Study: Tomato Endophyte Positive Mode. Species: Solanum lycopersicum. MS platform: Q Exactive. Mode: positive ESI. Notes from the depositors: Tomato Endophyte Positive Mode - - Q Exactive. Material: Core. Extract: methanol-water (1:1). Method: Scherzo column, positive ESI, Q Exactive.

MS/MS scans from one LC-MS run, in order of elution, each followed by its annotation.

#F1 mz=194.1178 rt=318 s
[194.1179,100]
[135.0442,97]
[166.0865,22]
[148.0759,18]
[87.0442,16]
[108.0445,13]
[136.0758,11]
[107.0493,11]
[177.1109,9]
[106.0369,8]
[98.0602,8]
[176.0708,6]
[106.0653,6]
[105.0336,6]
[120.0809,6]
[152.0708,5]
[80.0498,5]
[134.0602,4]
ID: Likely formula C11H15NO2 ([M+H]+, ion C11H16NO2+). Estimated probability 0.85.
Assigned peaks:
- 194.1179: precursor
- 166.0865: C9H12NO2+ loss of C2H4
- 152.0708: C8H10NO2+ loss of C3H6
- 148.0759: C9H10NO+ loss of C2H6O
- 136.0758: C8H10NO+ loss of C3H6O
- 135.0442: C8H7O2+ loss of C3H9N
- 120.0809: C8H10N+ loss of C3H6O2
- 108.0445: C6H6NO+ loss of C5H10O
- 107.0493: C7H7O+ loss of C4H9NO
- 106.0653: C7H8N+ loss of C4H8O2
- 105.0336: C7H5O+ loss of C4H11NO
- 98.0602: C5H8NO+ loss of C6H8O
- 87.0442: C4H7O2+
- 80.0498: C5H6N+
Candidates, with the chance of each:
- isoproterenol, CC(C)NCC(O)c1ccc(O)c(O)c1 as [M+H-H2O]+ 5%
- 2-phenyl-2-(propylamino)acetic acid, CCCNC(C(=O)O)c1ccccc1 as [M+H]+ 5%
- 2-phenyl-2-(propan-2-ylamino)acetic acid, CC(C)NC(C(=O)O)c1ccccc1 as [M+H]+ 3%
- none of these 87%

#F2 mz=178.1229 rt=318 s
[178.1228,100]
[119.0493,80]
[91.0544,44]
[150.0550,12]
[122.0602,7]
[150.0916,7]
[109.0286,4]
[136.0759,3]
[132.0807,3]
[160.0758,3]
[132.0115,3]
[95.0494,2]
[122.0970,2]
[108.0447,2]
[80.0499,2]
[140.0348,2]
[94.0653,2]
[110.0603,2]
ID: The ion is C11H16NO+. Estimated probability 1.00.
Assigned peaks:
- 178.1228: precursor
- 150.0916: C9H12NO+ loss of C2H4
- 136.0759: C8H10NO+ loss of C3H6
- 122.0602: C7H8NO+ loss of C4H8
- 119.0493: C8H7O+ loss of C3H9N
- 91.0544: C7H7+ loss of C4H9NO

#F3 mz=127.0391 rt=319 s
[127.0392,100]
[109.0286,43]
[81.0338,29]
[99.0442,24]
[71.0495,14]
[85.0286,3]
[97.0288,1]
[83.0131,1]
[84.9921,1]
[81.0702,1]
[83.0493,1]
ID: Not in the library, but it fragments like a known compound (Cc1cc(O)c(C)o1) offset by +13.9793 = +O -H2. That gives C6H6O3 ([M+H]+). Most simply CH2 oxidized to a carbonyl, position undetermined. The scaffold is a hypothesis.
Assigned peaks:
- 127.0392: precursor
- 109.0286: C6H5O2+ loss of H2O
- 99.0442: C5H7O2+ loss of CO
- 85.0286: C4H5O2+ loss of C2H2O
- 84.9921: C3HO3+ loss of C3H6
- 83.0131: C4H3O2+ loss of C2H4O
- 81.0338: C5H5O+ loss of CH2O2
- 71.0495: C4H7O+ loss of C2O2

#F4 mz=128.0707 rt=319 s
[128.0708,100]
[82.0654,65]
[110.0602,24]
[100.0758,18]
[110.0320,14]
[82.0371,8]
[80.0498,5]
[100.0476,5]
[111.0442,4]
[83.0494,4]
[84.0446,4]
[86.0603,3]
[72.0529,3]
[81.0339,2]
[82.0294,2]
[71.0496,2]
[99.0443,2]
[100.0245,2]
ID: The ion is C6H10NO2+. Possibly formed in the source. Estimated probability 1.00.
Assigned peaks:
- 128.0708: precursor
- 111.0442: C6H7O2+ loss of NH3
- 110.0602: C6H8NO+ loss of H2O
- 100.0758: C5H10NO+ loss of CO
- 86.0603: C4H8NO+ loss of C2H2O
- 84.0446: C4H6NO+ loss of C2H4O
- 83.0494: C5H7O+ loss of CH3NO
- 82.0654: C5H8N+ loss of CH2O2
- 80.0498: C5H6N+ loss of CH4O2

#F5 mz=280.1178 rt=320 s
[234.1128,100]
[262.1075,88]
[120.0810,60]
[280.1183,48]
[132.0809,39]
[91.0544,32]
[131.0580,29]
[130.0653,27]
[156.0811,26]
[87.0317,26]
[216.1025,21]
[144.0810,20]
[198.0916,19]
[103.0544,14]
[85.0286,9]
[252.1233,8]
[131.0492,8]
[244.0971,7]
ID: The ion is C14H18NO5+. Likely class: Carboxylic acids and derivatives. Estimated probability 0.99.
Assigned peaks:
- 280.1183: precursor
- 262.1075: C14H16NO4+ loss of H2O
- 252.1233: C13H18NO4+ loss of CO
- 244.0971: C14H14NO3+ loss of 2 H2O
- 234.1128: C13H16NO3+ loss of CH2O2
- 216.1025: C13H14NO2+ loss of CH2O2 + H2O
- 198.0916: C13H12NO+ loss of CH6O4
- 156.0811: C11H10N+
- 144.0810: C10H10N+
- 132.0809: C9H10N+
- 131.0492: C9H7O+
- 130.0653: C9H8N+
- 120.0810: C8H10N+
- 103.0544: C8H7+
- 91.0544: C7H7+
- 85.0286: C4H5O2+

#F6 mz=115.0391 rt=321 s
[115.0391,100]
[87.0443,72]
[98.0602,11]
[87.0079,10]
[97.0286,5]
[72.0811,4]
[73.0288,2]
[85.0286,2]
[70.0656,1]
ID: The ion is C5H7O3+. Estimated probability 1.00.
Assigned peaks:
- 115.0391: precursor
- 97.0286: C5H5O2+ loss of H2O
- 87.0443: C4H7O2+ loss of CO
- 87.0079: C3H3O3+ loss of C2H4

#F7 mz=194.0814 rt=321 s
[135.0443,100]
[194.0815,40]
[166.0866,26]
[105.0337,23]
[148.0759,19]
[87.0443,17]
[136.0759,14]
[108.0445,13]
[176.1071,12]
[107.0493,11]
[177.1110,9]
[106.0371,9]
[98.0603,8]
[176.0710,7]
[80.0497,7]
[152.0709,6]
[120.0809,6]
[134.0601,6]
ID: The ion is C10H12NO3+. Estimated probability 0.99.
Assigned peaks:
- 194.0815: precursor
- 176.0710: C10H10NO2+ loss of H2O
- 166.0866: C9H12NO2+ loss of CO
- 152.0709: C8H10NO2+ loss of C2H2O
- 148.0759: C9H10NO+ loss of CH2O2
- 136.0759: C8H10NO+ loss of C2H2O2
- 135.0443: C8H7O2+ loss of C2H5NO
- 134.0601: C8H8NO+ loss of C2H4O2
- 120.0809: C8H10N+ loss of C2H2O3
- 108.0445: C6H6NO+ loss of C4H6O2
- 107.0493: C7H7O+ loss of C3H5NO2
- 105.0337: C7H5O+ loss of C3H7NO2
- 98.0603: C5H8NO+ loss of C5H4O2
- 87.0443: C4H7O2+
- 80.0497: C5H6N+

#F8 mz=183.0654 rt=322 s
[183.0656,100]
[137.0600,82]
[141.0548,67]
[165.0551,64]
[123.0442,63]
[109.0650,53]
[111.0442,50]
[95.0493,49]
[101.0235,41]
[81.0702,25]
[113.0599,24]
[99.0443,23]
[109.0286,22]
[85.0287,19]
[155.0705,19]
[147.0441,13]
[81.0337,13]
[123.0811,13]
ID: The ion is C9H11O4+. Estimated probability 0.99.
Assigned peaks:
- 183.0656: precursor
- 165.0551: C9H9O3+ loss of H2O
- 155.0705: C8H11O3+ loss of CO
- 147.0441: C9H7O2+ loss of 2 H2O
- 141.0548: C7H9O3+ loss of C2H2O
- 137.0600: C8H9O2+ loss of CH2O2
- 123.0442: C7H7O2+ loss of C2H4O2
- 113.0599: C6H9O2+ loss of C3H2O2
- 111.0442: C6H7O2+ loss of C3H4O2
- 109.0650: C7H9O+ loss of C2H2O3
- 109.0286: C6H5O2+ loss of C3H6O2
- 101.0235: C4H5O3+ loss of C5H6O
- 99.0443: C5H7O2+ loss of C4H4O2
- 95.0493: C6H7O+ loss of C3H4O3
- 85.0287: C4H5O2+ loss of C5H6O2
- 81.0702: C6H9+
- 81.0337: C5H5O+

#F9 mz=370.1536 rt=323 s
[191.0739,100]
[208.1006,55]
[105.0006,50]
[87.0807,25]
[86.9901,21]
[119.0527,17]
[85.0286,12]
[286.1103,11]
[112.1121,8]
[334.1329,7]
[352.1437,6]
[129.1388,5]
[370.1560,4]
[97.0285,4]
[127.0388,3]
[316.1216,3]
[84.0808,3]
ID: Likely formula C14H27NO8S ([M+H]+, ion C14H28NO8S+). Estimated probability 0.95.
Assigned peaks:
- 370.1560: precursor
- 352.1437: C14H26NO7S+ loss of H2O
- 334.1329: C14H24NO6S+ loss of 2 H2O
- 286.1103: C13H20NO4S+ loss of CH8O4
- 208.1006: C8H18NO3S+
- 191.0739: C8H15O3S+
- 119.0527: C5H11OS+
- 112.1121: C7H14N+
- 105.0006: C3H5O2S+
- 87.0807: C5H11O+
- 86.9901: C3H3OS+
- 85.0286: C4H5O2+

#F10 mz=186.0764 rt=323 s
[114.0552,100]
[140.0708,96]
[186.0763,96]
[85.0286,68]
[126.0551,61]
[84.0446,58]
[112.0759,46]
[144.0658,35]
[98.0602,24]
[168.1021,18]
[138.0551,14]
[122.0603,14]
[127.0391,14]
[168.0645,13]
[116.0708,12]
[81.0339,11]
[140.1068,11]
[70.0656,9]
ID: The ion is C8H12NO4+. Estimated probability 1.00.
Assigned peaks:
- 186.0763: precursor
- 144.0658: C6H10NO3+ loss of C2H2O
- 140.0708: C7H10NO2+ loss of CH2O2
- 138.0551: C7H8NO2+ loss of CH4O2
- 127.0391: C6H7O3+ loss of C2H5NO
- 126.0551: C6H8NO2+ loss of C2H4O2
- 122.0603: C7H8NO+ loss of CH2O2 + H2O
- 116.0708: C5H10NO2+ loss of C3H2O2
- 114.0552: C5H8NO2+ loss of C3H4O2
- 112.0759: C6H10NO+ loss of C2H2O3
- 98.0602: C5H8NO+ loss of C3H4O3
- 85.0286: C4H5O2+
- 84.0446: C4H6NO+
- 81.0339: C5H5O+
- 70.0656: C4H8N+

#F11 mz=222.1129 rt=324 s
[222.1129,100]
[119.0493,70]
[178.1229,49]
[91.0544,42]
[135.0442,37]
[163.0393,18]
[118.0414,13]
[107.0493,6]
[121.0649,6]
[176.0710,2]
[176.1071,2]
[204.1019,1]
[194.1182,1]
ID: The ion is C12H16NO3+. Estimated probability 1.00.
Assigned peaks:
- 222.1129: precursor
- 178.1229: C11H16NO+ loss of CO2
- 163.0393: C9H7O3+ loss of C3H9N
- 135.0442: C8H7O2+ loss of C4H9NO
- 121.0649: C8H9O+
- 119.0493: C8H7O+
- 118.0414: C8H6O+•
- 107.0493: C7H7O+
- 91.0544: C7H7+

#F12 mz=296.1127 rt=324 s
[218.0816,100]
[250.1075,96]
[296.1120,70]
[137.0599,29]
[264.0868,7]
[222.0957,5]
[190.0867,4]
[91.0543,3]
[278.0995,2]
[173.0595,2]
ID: Likely formula C14H17NO6 ([M+H]+, ion C14H18NO6+). Estimated probability 0.90.
Assigned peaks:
- 296.1120: precursor
- 264.0868: C13H14NO5+ loss of CH4O
- 250.1075: C13H16NO4+ loss of CH2O2
- 218.0816: C12H12NO3+ loss of C2H6O3
- 190.0867: C11H12NO2+
- 137.0599: C8H9O2+

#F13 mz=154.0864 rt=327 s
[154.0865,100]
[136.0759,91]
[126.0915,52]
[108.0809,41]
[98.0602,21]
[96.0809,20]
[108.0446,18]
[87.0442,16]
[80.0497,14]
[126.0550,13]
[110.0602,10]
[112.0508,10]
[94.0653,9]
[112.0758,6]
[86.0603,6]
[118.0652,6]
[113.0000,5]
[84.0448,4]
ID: The ion is C8H12NO2+. Estimated probability 1.00.
Assigned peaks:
- 154.0865: precursor
- 136.0759: C8H10NO+ loss of H2O
- 126.0915: C7H12NO+ loss of CO
- 126.0550: C6H8NO2+ loss of C2H4
- 118.0652: C8H8N+ loss of 2 H2O
- 112.0758: C6H10NO+ loss of C2H2O
- 110.0602: C6H8NO+ loss of C2H4O
- 108.0809: C7H10N+ loss of CH2O2
- 108.0446: C6H6NO+ loss of C2H6O
- 98.0602: C5H8NO+ loss of C3H4O
- 96.0809: C6H10N+ loss of C2H2O2
- 94.0653: C6H8N+ loss of C2H4O2
- 87.0442: C4H7O2+ loss of C4H5N
- 86.0603: C4H8NO+ loss of C4H4O
- 84.0448: C4H6NO+ loss of C4H6O
- 80.0497: C5H6N+ loss of C3H6O2

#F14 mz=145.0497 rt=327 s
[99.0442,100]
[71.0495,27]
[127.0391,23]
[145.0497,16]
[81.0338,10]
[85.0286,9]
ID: The ion is C6H9O4+. Estimated probability 1.00.
Assigned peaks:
- 145.0497: precursor
- 127.0391: C6H7O3+ loss of H2O
- 99.0442: C5H7O2+ loss of CH2O2
- 85.0286: C4H5O2+ loss of C2H4O2
- 81.0338: C5H5O+ loss of CH2O2 + H2O
- 71.0495: C4H7O+ loss of C2H2O3

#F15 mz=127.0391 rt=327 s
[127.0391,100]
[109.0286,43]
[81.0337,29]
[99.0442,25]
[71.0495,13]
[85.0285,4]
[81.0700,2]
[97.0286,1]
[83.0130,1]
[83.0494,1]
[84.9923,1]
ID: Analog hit: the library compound | Cc1cc(O)c(C)o1 | [M+H]+ | delta +13.9793 | +O -H2. So [M+H]+ of C6H6O3. Suggests CH2 oxidized to a carbonyl. Treat the relationship as a lead only. Co-elutes with F14, which gives this ion as a fragment: possibly formed in the source.
Assigned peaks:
- 127.0391: precursor
- 109.0286: C6H5O2+ loss of H2O
- 99.0442: C5H7O2+ loss of CO
- 85.0285: C4H5O2+ loss of C2H2O
- 84.9923: C3HO3+ loss of C3H6
- 83.0130: C4H3O2+ loss of C2H4O
- 81.0337: C5H5O+ loss of CH2O2
- 71.0495: C4H7O+ loss of C2O2

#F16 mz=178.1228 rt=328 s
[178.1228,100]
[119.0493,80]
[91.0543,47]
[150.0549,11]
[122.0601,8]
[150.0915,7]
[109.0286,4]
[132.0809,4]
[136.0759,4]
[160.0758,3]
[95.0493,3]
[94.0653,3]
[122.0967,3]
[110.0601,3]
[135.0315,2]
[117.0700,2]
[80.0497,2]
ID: The ion is C11H16NO+. Estimated probability 1.00.
Assigned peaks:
- 178.1228: precursor
- 150.0915: C9H12NO+ loss of C2H4
- 136.0759: C8H10NO+ loss of C3H6
- 132.0809: C9H10N+ loss of C2H6O
- 122.0601: C7H8NO+ loss of C4H8
- 119.0493: C8H7O+ loss of C3H9N
- 95.0493: C6H7O+ loss of C5H9N
- 91.0543: C7H7+ loss of C4H9NO

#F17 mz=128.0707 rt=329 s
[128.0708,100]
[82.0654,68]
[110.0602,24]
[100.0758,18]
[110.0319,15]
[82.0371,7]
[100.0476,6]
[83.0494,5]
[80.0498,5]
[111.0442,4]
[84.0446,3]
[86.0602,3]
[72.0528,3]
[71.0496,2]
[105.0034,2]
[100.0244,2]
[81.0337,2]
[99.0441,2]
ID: The ion is C6H10NO2+. Estimated probability 1.00.
Assigned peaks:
- 128.0708: precursor
- 111.0442: C6H7O2+ loss of NH3
- 110.0602: C6H8NO+ loss of H2O
- 100.0758: C5H10NO+ loss of CO
- 86.0602: C4H8NO+ loss of C2H2O
- 84.0446: C4H6NO+ loss of C2H4O
- 83.0494: C5H7O+ loss of CH3NO
- 82.0654: C5H8N+ loss of CH2O2
- 80.0498: C5H6N+ loss of CH4O2

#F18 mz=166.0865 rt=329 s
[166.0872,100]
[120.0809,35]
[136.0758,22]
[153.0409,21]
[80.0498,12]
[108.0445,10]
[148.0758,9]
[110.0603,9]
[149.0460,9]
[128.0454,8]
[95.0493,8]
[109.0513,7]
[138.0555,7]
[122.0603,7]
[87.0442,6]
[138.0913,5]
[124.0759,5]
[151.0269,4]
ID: The ion is C9H12NO2+. Estimated probability 0.99.
Assigned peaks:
- 166.0872: precursor
- 148.0758: C9H10NO+ loss of H2O
- 138.0913: C8H12NO+ loss of CO
- 138.0555: C7H8NO2+ loss of C2H4
- 136.0758: C8H10NO+ loss of CH2O
- 124.0759: C7H10NO+ loss of C2H2O
- 122.0603: C7H8NO+ loss of C2H4O
- 120.0809: C8H10N+ loss of CH2O2
- 110.0603: C6H8NO+ loss of C3H4O
- 108.0445: C6H6NO+ loss of C3H6O
- 95.0493: C6H7O+ loss of C3H5NO
- 87.0442: C4H7O2+ loss of C5H5N
- 80.0498: C5H6N+ loss of C4H6O2

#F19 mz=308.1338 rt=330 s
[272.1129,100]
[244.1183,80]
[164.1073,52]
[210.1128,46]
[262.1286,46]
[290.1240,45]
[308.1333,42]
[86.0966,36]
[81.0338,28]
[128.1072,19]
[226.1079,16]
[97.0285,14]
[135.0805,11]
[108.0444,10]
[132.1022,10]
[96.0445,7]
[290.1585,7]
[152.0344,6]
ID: Likely formula C12H21NO8 ([M+H]+, ion C12H22NO8+). Estimated probability 0.87.
Assigned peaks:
- 308.1333: precursor
- 290.1240: C12H20NO7+ loss of H2O
- 272.1129: C12H18NO6+ loss of 2 H2O
- 262.1286: C11H20NO6+ loss of CH2O2
- 244.1183: C11H18NO5+ loss of CH2O2 + H2O
- 226.1079: C11H16NO4+ loss of CH6O4
- 210.1128: C11H16NO3+ loss of CH6O5
- 164.1073: C10H14NO+
- 152.0344: C7H6NO3+
- 135.0805: C9H11O+
- 132.1022: C6H14NO2+
- 128.1072: C7H14NO+
- 108.0444: C6H6NO+
- 97.0285: C5H5O2+
- 96.0445: C5H6NO+
- 86.0966: C5H12N+
- 81.0338: C5H5O+
Candidates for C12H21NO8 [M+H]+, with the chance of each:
- CC(C)CC(NC(=O)C(O)C(O)C(O)C(O)C=O)C(=O)O (in silico) 11%
- CC(C)CC(NC(=O)C1OC(O)C(O)C(O)C1O)C(=O)O (in silico) 5%
- none of these 84%

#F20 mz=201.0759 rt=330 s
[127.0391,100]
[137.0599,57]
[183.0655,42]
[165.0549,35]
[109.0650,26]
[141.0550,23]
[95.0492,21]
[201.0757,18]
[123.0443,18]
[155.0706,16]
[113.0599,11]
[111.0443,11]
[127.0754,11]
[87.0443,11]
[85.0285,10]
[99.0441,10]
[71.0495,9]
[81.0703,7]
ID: The ion is C9H13O5+. Estimated probability 0.99.
Assigned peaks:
- 201.0757: precursor
- 183.0655: C9H11O4+ loss of H2O
- 165.0549: C9H9O3+ loss of 2 H2O
- 155.0706: C8H11O3+ loss of CH2O2
- 141.0550: C7H9O3+ loss of C2H4O2
- 137.0599: C8H9O2+ loss of CH2O2 + H2O
- 127.0754: C7H11O2+ loss of C2H2O3
- 127.0391: C6H7O3+ loss of C3H6O2
- 123.0443: C7H7O2+ loss of C2H6O3
- 113.0599: C6H9O2+ loss of C3H4O3
- 111.0443: C6H7O2+ loss of C3H6O3
- 109.0650: C7H9O+ loss of C2H4O4
- 99.0441: C5H7O2+
- 95.0492: C6H7O+
- 87.0443: C4H7O2+
- 85.0285: C4H5O2+
- 81.0703: C6H9+
- 71.0495: C4H7O+

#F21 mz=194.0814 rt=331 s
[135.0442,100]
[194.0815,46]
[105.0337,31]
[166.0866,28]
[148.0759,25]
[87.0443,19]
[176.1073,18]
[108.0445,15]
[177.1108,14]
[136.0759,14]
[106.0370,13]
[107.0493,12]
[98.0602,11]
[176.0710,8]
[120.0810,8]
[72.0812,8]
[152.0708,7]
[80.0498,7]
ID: The ion is C10H12NO3+. Estimated probability 0.99.
Assigned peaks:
- 194.0815: precursor
- 176.0710: C10H10NO2+ loss of H2O
- 166.0866: C9H12NO2+ loss of CO
- 152.0708: C8H10NO2+ loss of C2H2O
- 148.0759: C9H10NO+ loss of CH2O2
- 136.0759: C8H10NO+ loss of C2H2O2
- 135.0442: C8H7O2+ loss of C2H5NO
- 120.0810: C8H10N+ loss of C2H2O3
- 108.0445: C6H6NO+ loss of C4H6O2
- 107.0493: C7H7O+ loss of C3H5NO2
- 105.0337: C7H5O+ loss of C3H7NO2
- 98.0602: C5H8NO+ loss of C5H4O2
- 87.0443: C4H7O2+
- 80.0498: C5H6N+

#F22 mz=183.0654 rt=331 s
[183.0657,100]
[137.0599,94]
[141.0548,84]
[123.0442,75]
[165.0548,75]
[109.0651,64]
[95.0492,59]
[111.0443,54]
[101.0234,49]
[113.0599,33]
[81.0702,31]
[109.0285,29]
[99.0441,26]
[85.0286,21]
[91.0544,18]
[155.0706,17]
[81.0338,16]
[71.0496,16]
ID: The ion is C9H11O4+. Estimated probability 0.99.
Assigned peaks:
- 183.0657: precursor
- 165.0548: C9H9O3+ loss of H2O
- 155.0706: C8H11O3+ loss of CO
- 141.0548: C7H9O3+ loss of C2H2O
- 137.0599: C8H9O2+ loss of CH2O2
- 123.0442: C7H7O2+ loss of C2H4O2
- 113.0599: C6H9O2+ loss of C3H2O2
- 111.0443: C6H7O2+ loss of C3H4O2
- 109.0651: C7H9O+ loss of C2H2O3
- 109.0285: C6H5O2+ loss of C3H6O2
- 101.0234: C4H5O3+ loss of C5H6O
- 99.0441: C5H7O2+ loss of C4H4O2
- 95.0492: C6H7O+ loss of C3H4O3
- 91.0544: C7H7+ loss of C2H4O4
- 85.0286: C4H5O2+ loss of C5H6O2
- 81.0702: C6H9+
- 81.0338: C5H5O+
- 71.0496: C4H7O+

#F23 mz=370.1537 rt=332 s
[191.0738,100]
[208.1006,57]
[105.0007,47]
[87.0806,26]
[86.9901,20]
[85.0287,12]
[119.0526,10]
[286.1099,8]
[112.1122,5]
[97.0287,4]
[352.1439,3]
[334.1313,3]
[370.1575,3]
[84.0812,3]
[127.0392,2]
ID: Likely formula C14H27NO8S ([M+H]+, ion C14H28NO8S+). Estimated probability 0.95.
Assigned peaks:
- 370.1575: precursor
- 208.1006: C8H18NO3S+
- 191.0738: C8H15O3S+
- 119.0526: C5H11OS+
- 112.1122: C7H14N+
- 105.0007: C3H5O2S+
- 97.0287: C5H5O2+
- 87.0806: C5H11O+
- 86.9901: C3H3OS+
- 85.0287: C4H5O2+

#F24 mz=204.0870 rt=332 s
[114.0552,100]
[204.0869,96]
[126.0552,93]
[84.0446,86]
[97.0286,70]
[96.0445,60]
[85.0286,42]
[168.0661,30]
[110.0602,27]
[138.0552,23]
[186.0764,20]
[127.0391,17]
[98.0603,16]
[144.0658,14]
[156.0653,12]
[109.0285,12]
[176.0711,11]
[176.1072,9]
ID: The ion is C8H14NO5+. Likely class: Organooxygen compounds. Estimated probability 1.00.
Assigned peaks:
- 204.0869: precursor
- 186.0764: C8H12NO4+ loss of H2O
- 168.0661: C8H10NO3+ loss of 2 H2O
- 156.0653: C7H10NO3+ loss of CH4O2
- 144.0658: C6H10NO3+ loss of C2H4O2
- 138.0552: C7H8NO2+ loss of CH6O3
- 127.0391: C6H7O3+ loss of C2H7NO2
- 126.0552: C6H8NO2+ loss of C2H6O3
- 114.0552: C5H8NO2+ loss of C3H6O3
- 110.0602: C6H8NO+ loss of C2H6O4
- 109.0285: C6H5O2+ loss of C2H9NO3
- 98.0603: C5H8NO+
- 97.0286: C5H5O2+
- 96.0445: C5H6NO+
- 85.0286: C4H5O2+
- 84.0446: C4H6NO+
Candidates, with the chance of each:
- CC1=NC2C(O1)OC(CO)C(O)C2O as [M+H]+ 20%
- N-acetylglucosamine, CC(=O)NC1C(O)OC(CO)C(O)C1O as [M+H-H2O]+ 5%
- none of these 75%

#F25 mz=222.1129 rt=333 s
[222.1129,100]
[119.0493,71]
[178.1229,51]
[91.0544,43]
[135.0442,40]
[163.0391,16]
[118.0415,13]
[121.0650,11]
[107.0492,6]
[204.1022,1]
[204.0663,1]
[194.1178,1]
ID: The ion is C12H16NO3+. Estimated probability 1.00.
Assigned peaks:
- 222.1129: precursor
- 178.1229: C11H16NO+ loss of CO2
- 163.0391: C9H7O3+ loss of C3H9N
- 135.0442: C8H7O2+ loss of C4H9NO
- 121.0650: C8H9O+
- 119.0493: C8H7O+
- 118.0415: C8H6O+•
- 107.0492: C7H7O+
- 91.0544: C7H7+

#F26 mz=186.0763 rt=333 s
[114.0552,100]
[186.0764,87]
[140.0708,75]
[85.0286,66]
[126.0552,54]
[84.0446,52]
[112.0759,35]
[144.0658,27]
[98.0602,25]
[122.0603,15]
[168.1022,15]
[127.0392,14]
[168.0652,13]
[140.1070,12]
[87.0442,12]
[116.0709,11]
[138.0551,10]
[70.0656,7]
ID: The ion is C8H12NO4+. Estimated probability 1.00.
Assigned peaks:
- 186.0764: precursor
- 168.0652: C8H10NO3+ loss of H2O
- 144.0658: C6H10NO3+ loss of C2H2O
- 140.0708: C7H10NO2+ loss of CH2O2
- 138.0551: C7H8NO2+ loss of CH4O2
- 127.0392: C6H7O3+ loss of C2H5NO
- 126.0552: C6H8NO2+ loss of C2H4O2
- 122.0603: C7H8NO+ loss of CH2O2 + H2O
- 116.0709: C5H10NO2+ loss of C3H2O2
- 114.0552: C5H8NO2+ loss of C3H4O2
- 112.0759: C6H10NO+ loss of C2H2O3
- 98.0602: C5H8NO+ loss of C3H4O3
- 87.0442: C4H7O2+ loss of C4H5NO2
- 85.0286: C4H5O2+
- 84.0446: C4H6NO+
- 70.0656: C4H8N+

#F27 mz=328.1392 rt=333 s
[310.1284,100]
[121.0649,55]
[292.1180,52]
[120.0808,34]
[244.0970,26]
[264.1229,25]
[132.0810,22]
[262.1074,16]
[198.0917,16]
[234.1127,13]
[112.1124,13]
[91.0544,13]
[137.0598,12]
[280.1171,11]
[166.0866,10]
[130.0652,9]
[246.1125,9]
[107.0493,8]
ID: Likely formula C15H21NO7 ([M+H]+, ion C15H22NO7+). Estimated probability 0.97.
Assigned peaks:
- 310.1284: C15H20NO6+ loss of H2O
- 292.1180: C15H18NO5+ loss of 2 H2O
- 264.1229: C14H18NO4+ loss of CH2O2 + H2O
- 262.1074: C14H16NO4+ loss of CH6O3
- 246.1125: C14H16NO3+ loss of CH6O4
- 244.0970: C14H14NO3+ loss of CH8O4
- 234.1127: C13H16NO3+ loss of C2H6O4
- 198.0917: C13H12NO+
- 166.0866: C9H12NO2+
- 137.0598: C8H9O2+
- 132.0810: C9H10N+
- 130.0652: C9H8N+
- 121.0649: C8H9O+
- 120.0808: C8H10N+
- 112.1124: C7H14N+
- 107.0493: C7H7O+
- 91.0544: C7H7+
Candidates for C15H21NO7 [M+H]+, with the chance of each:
- O=CC(NC(Cc1ccccc1)C(=O)O)C(O)C(O)C(O)CO 17%
- none of these 83%

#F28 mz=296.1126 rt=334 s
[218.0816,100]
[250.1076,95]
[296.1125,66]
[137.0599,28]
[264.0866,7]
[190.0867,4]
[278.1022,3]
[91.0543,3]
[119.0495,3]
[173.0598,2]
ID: Likely formula C14H17NO6 ([M+H]+, ion C14H18NO6+). Estimated probability 0.90.
Assigned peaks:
- 296.1125: precursor
- 264.0866: C13H14NO5+ loss of CH4O
- 250.1076: C13H16NO4+ loss of CH2O2
- 218.0816: C12H12NO3+ loss of C2H6O3
- 137.0599: C8H9O2+

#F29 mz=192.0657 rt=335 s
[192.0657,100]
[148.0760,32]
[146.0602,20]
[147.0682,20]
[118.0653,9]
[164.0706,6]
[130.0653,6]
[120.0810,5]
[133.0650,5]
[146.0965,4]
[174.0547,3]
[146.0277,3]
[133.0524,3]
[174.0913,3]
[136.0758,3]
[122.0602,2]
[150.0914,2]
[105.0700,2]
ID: The ion is C10H10NO3+. Estimated probability 0.99.
Assigned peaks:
- 192.0657: precursor
- 174.0547: C10H8NO2+ loss of H2O
- 164.0706: C9H10NO2+ loss of CO
- 148.0760: C9H10NO+ loss of CO2
- 147.0682: C9H9NO+•
- 146.0602: C9H8NO+ loss of CH2O2
- 136.0758: C8H10NO+ loss of C2O2
- 133.0650: C9H9O+ loss of CHNO2
- 130.0653: C9H8N+ loss of CH2O3
- 122.0602: C7H8NO+ loss of C3H2O2
- 120.0810: C8H10N+ loss of C2O3
- 118.0653: C8H8N+ loss of C2H2O3
- 105.0700: C8H9+ loss of C2HNO3
